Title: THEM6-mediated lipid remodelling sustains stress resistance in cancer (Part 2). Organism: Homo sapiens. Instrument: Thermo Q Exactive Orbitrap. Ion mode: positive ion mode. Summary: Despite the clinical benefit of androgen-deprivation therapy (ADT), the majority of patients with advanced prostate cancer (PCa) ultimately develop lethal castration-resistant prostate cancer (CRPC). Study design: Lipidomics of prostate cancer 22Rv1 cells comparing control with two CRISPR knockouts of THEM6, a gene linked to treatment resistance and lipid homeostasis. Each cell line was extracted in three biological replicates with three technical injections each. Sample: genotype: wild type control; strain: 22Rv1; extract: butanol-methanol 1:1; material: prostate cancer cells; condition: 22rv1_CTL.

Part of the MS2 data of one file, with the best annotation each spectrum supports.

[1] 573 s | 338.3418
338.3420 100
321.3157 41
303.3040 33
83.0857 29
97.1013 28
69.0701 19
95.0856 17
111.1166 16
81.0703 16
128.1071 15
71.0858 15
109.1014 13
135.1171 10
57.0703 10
[M+H]+ of FA 22:1 amide, C22H43NO; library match, given at the level the spectrum supports.
Fragment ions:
  57.0703 = C4H9+
  69.0701 = C5H9+
  71.0858 = C5H11+
  81.0703 = C6H9+
  83.0857 = C6H11+
  95.0856 = C7H11+
  97.1013 = C7H13+
  109.1014 = C8H13+
  111.1166 = C8H15+
  128.1071 = C7H14NO+
  135.1171 = C10H15+
  303.3040 = C22H39+ (H2O + NH3 lost)
  321.3157 = C22H41O+ (NH3 lost)
  338.3420 = precursor

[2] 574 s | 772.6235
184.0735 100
Lipid PC O-36:2 (C44H86NO7P, [M+H]+); chains and positions are not fixed.
Fragment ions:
  184.0735 = C5H15NO4P+

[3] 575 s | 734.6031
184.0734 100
ether phosphatidylcholine; PC O-33:0; C41H84NO7P; [M+H]+.
Fragment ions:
  184.0734 = C5H15NO4P+
